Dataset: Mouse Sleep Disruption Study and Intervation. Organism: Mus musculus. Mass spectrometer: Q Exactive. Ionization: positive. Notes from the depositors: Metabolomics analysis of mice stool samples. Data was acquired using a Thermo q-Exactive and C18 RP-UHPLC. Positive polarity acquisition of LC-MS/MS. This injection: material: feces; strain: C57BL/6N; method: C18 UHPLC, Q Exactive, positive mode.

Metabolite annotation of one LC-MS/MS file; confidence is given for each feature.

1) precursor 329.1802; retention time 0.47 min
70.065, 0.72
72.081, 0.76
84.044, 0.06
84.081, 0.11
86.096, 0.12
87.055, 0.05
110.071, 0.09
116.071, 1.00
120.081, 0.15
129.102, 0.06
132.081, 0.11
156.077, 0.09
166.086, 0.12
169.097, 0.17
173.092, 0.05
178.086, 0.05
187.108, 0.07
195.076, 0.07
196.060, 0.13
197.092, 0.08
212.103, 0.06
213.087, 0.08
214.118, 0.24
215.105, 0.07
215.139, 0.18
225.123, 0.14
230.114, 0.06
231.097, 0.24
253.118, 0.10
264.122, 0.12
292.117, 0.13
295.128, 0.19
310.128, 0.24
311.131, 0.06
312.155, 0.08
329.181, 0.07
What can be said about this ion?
C14H25N4O5+; most likely C14H24N4O5 as [M+H]+. No structure assigned.
Assigned peaks: m/z 70.065 C4H8N+ | m/z 72.081 C4H10N+ | m/z 84.044 C4H6NO+ | m/z 84.081 C5H10N+ | m/z 86.096 C5H12N+ | m/z 87.055 C3H7N2O+ | m/z 110.071 C5H8N3+ | m/z 116.071 C5H10NO2+ | m/z 132.081 C9H10N+ | m/z 156.077 C6H10N3O2+ | m/z 166.086 C9H12NO2+ | m/z 169.097 C8H13N2O2+ | m/z 173.092 C7H13N2O3+ | m/z 178.086 C10H12NO2+ | m/z 187.108 C8H15N2O3+ | m/z 195.076 C9H11N2O3+ | m/z 196.060 C9H10NO4+ | m/z 197.092 C9H13N2O3+ | m/z 212.103 C9H14N3O3+ | m/z 213.087 C9H13N2O4+ | m/z 214.118 C9H16N3O3+ | m/z 215.139 C10H19N2O3+ | m/z 225.123 C11H17N2O3+ | m/z 230.114 C9H16N3O4+ (C5H9NO lost) | m/z 231.097 C9H15N2O5+ (C5H10N2 lost) | m/z 253.118 C12H17N2O4+ (C2H8N2O lost) | m/z 312.155 C14H22N3O5+ (NH3 lost) | m/z 329.181 precursor
Candidates for C14H24N4O5 [M+H]+, with the chance of each: Val-Asn-Pro, CC(C)C(N)C(=O)NC(CC(N)=O)C(=O)N1CCCC1C(=O)O 0.47 | not listed 0.53

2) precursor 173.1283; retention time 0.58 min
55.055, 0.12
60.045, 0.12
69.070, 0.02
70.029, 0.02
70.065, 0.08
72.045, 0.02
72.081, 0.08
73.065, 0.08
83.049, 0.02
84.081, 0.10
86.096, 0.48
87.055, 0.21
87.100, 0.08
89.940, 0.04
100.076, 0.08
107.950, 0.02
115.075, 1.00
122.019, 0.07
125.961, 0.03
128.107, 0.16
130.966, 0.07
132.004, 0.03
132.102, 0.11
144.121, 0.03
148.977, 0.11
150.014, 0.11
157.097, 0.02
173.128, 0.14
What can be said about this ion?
The ion is C8H17N2O2+. Possibly formed in the source.
Assigned peaks: m/z 55.055 C4H7+ | m/z 60.045 C2H6NO+ | m/z 70.065 C4H8N+ | m/z 72.081 C4H10N+ | m/z 73.065 C4H9O+ | m/z 84.081 C5H10N+ (C3H7NO2 lost) | m/z 86.096 C5H12N+ (C3H5NO2 lost) | m/z 87.055 C3H7N2O+ (C5H10O lost) | m/z 100.076 C5H10NO+ (C3H7NO lost) | m/z 115.075 C6H11O2+ (C2H6N2 lost) | m/z 128.107 C7H14NO+ (CH3NO lost) | m/z 132.102 C6H14NO2+ (C2H3N lost) | m/z 173.128 precursor

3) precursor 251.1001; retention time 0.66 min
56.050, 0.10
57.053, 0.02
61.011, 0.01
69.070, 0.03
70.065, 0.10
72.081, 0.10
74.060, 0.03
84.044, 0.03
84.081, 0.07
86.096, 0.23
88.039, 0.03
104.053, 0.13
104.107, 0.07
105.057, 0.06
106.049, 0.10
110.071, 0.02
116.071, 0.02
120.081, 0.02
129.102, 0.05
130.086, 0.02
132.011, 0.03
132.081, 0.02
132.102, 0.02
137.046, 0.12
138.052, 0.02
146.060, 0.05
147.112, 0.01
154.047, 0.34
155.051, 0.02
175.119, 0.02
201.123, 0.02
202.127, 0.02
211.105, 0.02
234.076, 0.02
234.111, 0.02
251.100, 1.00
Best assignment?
C10H16N2NaO4+; most likely C10H16N2O4 as [M+Na]+. No structure assigned. Class: Carboxylic acids and derivatives.
Assigned peaks: m/z 56.050 C3H6N+ | m/z 69.070 C5H9+ | m/z 70.065 C4H8N+ | m/z 72.081 C4H10N+ | m/z 74.060 C3H8NO+ | m/z 84.044 C4H6NO+ | m/z 84.081 C5H10N+ | m/z 86.096 C5H12N+ | m/z 88.039 C3H6NO2+ | m/z 104.107 C5H14NO+ | m/z 116.071 C5H10NO2+ | m/z 130.086 C6H12NO2+ | m/z 132.081 C9H10N+ | m/z 132.102 C6H14NO2+ | m/z 146.060 C9H8NO+ | m/z 147.112 C6H15N2O2+ | m/z 154.047 C5H9NNaO3+ (C5H7NO lost) | m/z 251.100 precursor

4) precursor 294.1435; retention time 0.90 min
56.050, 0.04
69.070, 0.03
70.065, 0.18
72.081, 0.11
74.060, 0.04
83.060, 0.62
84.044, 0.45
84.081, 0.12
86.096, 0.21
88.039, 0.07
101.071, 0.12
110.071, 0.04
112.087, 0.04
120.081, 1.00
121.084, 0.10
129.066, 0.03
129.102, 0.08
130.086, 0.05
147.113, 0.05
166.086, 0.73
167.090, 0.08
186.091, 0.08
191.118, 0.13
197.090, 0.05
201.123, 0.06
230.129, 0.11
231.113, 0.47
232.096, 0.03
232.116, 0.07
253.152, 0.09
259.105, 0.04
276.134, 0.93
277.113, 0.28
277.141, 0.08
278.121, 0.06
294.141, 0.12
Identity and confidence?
The ion is C14H20N3O4+.
Assigned peaks: m/z 70.065 C4H8N+ | m/z 72.081 C4H10N+ | m/z 83.060 C4H7N2+ | m/z 84.044 C4H6NO+ | m/z 84.081 C5H10N+ | m/z 86.096 C5H12N+ | m/z 88.039 C3H6NO2+ | m/z 101.071 C4H9N2O+ | m/z 130.086 C6H12NO2+ | m/z 147.113 C6H15N2O2+ | m/z 166.086 C9H12NO2+ | m/z 186.091 C12H12NO+ | m/z 191.118 C11H15N2O+ | m/z 201.123 C9H17N2O3+ (C5H3NO lost) | m/z 230.129 C13H16N3O+ (CH2O2 + H2O lost) | m/z 231.113 C13H15N2O2+ (CH5NO2 lost) | m/z 276.134 C14H18N3O3+ (H2O lost) | m/z 294.141 precursor

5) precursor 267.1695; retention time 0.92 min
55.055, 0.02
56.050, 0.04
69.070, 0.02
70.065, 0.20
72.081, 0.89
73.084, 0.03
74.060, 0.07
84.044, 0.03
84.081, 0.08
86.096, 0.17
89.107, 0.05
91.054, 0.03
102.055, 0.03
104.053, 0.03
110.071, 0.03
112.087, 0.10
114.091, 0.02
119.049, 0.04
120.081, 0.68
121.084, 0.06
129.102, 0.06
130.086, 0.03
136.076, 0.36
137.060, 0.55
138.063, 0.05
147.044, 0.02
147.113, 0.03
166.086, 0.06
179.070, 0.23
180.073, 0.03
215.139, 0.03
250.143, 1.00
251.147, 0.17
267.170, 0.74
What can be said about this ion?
The ion is C14H23N2O3+.
Assigned peaks: m/z 70.065 C4H8N+ | m/z 72.081 C4H10N+ | m/z 74.060 C3H8NO+ | m/z 84.081 C5H10N+ | m/z 86.096 C5H12N+ | m/z 89.107 C4H13N2+ | m/z 119.049 C8H7O+ | m/z 136.076 C8H10NO+ | m/z 137.060 C8H9O2+ | m/z 166.086 C9H12NO2+ | m/z 179.070 C10H11O3+ (C4H12N2 lost) | m/z 250.143 C14H20NO3+ (NH3 lost) | m/z 267.170 precursor

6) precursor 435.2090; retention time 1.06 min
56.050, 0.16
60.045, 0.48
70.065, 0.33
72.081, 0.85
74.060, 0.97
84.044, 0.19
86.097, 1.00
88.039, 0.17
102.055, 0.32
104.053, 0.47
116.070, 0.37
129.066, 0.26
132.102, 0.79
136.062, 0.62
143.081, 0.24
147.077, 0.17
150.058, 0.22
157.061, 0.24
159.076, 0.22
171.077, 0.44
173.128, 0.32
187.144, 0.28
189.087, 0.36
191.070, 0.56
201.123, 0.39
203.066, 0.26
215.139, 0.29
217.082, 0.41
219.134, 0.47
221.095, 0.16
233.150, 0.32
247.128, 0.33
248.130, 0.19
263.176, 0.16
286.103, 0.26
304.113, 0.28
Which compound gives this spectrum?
C17H31N4O9+; most likely C17H30N4O9 as [M+H]+. No structure assigned.
Assigned peaks: m/z 56.050 C3H6N+ | m/z 60.045 C2H6NO+ | m/z 70.065 C4H8N+ | m/z 72.081 C4H10N+ | m/z 74.060 C3H8NO+ | m/z 84.044 C4H6NO+ | m/z 86.097 C5H12N+ | m/z 88.039 C3H6NO2+ | m/z 102.055 C4H8NO2+ | m/z 116.070 C5H10NO2+ | m/z 129.066 C5H9N2O2+ | m/z 132.102 C6H14NO2+ | m/z 143.081 C6H11N2O2+ | m/z 147.077 C5H11N2O3+ | m/z 157.061 C6H9N2O3+ | m/z 159.076 C6H11N2O3+ | m/z 171.077 C7H11N2O3+ | m/z 173.128 C8H17N2O2+ | m/z 187.144 C9H19N2O2+ | m/z 189.087 C7H13N2O4+ | m/z 191.070 C11H11O3+ | m/z 201.123 C9H17N2O3+ | m/z 203.066 C7H11N2O5+ | m/z 215.139 C10H19N2O3+ | m/z 217.082 C8H13N2O5+ | m/z 219.134 C9H19N2O4+ | m/z 233.150 C10H21N2O4+ | m/z 247.128 C10H19N2O5+ | m/z 263.176 C15H23N2O2+ | m/z 286.103 C11H16N3O6+ | m/z 304.113 C11H18N3O7+

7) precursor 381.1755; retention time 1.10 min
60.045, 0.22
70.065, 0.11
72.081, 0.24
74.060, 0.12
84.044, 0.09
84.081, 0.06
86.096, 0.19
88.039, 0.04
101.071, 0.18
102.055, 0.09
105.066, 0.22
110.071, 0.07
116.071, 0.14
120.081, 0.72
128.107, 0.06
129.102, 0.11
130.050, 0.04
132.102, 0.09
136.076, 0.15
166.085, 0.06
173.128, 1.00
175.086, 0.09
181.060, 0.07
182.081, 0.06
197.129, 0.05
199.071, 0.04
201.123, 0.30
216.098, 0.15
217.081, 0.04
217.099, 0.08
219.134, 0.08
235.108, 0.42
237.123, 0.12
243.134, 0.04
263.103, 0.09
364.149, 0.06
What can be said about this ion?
C17H25N4O6+; most likely C17H24N4O6 as [M+H]+. No structure assigned.
Assigned peaks: m/z 60.045 C2H6NO+ | m/z 70.065 C4H8N+ | m/z 72.081 C4H10N+ | m/z 74.060 C3H8NO+ | m/z 84.044 C4H6NO+ | m/z 84.081 C5H10N+ | m/z 86.096 C5H12N+ | m/z 101.071 C4H9N2O+ | m/z 102.055 C4H8NO2+ | m/z 105.066 C3H9N2O2+ | m/z 110.071 C5H8N3+ | m/z 116.071 C5H10NO2+ | m/z 128.107 C7H14NO+ | m/z 132.102 C6H14NO2+ | m/z 136.076 C8H10NO+ | m/z 166.085 C9H12NO2+ | m/z 173.128 C8H17N2O2+ | m/z 175.086 C10H11N2O+ | m/z 181.060 C8H9N2O3+ | m/z 182.081 C9H12NO3+ | m/z 197.129 C10H17N2O2+ | m/z 199.071 C8H11N2O4+ | m/z 201.123 C9H17N2O3+ | m/z 216.098 C8H14N3O4+ | m/z 217.081 C8H13N2O5+ | m/z 219.134 C9H19N2O4+ | m/z 235.108 C12H15N2O3+ | m/z 237.123 C12H17N2O3+ | m/z 243.134 C11H19N2O4+ | m/z 263.103 C13H15N2O4+ | m/z 364.149 C17H22N3O6+ (NH3 lost)
Candidates for C17H24N4O6 [M+H]+, with the chance of each: Ser-Gln-Phe, NC(=O)CCC(NC(=O)C(N)CO)C(=O)NC(Cc1ccccc1)C(=O)O 0.45 | not listed 0.55

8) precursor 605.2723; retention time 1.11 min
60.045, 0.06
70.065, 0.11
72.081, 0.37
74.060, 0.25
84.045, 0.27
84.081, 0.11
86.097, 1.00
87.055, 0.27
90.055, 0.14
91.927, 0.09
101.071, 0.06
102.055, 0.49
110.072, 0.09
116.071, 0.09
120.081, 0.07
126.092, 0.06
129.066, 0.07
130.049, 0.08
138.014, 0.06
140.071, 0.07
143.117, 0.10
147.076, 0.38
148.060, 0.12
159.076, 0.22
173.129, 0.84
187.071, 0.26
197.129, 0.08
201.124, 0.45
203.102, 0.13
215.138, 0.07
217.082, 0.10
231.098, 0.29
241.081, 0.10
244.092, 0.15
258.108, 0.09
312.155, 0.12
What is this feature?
The ion is C24H41N6O12+.
Assigned peaks: m/z 60.045 C2H6NO+ | m/z 70.065 C4H8N+ | m/z 72.081 C4H10N+ | m/z 74.060 C3H8NO+ | m/z 84.045 C4H6NO+ | m/z 84.081 C5H10N+ | m/z 86.097 C5H12N+ | m/z 87.055 C3H7N2O+ | m/z 90.055 C3H8NO2+ | m/z 101.071 C4H9N2O+ | m/z 102.055 C4H8NO2+ | m/z 110.072 C5H8N3+ | m/z 116.071 C5H10NO2+ | m/z 126.092 C7H12NO+ | m/z 129.066 C5H9N2O2+ | m/z 130.049 C5H8NO3+ | m/z 140.071 C7H10NO2+ | m/z 143.117 C7H15N2O+ | m/z 147.076 C5H11N2O3+ | m/z 148.060 C5H10NO4+ | m/z 159.076 C6H11N2O3+ | m/z 173.129 C8H17N2O2+ | m/z 187.071 C7H11N2O4+ | m/z 197.129 C10H17N2O2+ | m/z 201.124 C9H17N2O3+ | m/z 203.102 C8H15N2O4+ | m/z 215.138 C10H19N2O3+ | m/z 241.081 C10H13N2O5+ | m/z 244.092 C9H14N3O5+ | m/z 258.108 C10H16N3O5+ | m/z 312.155 C14H22N3O5+
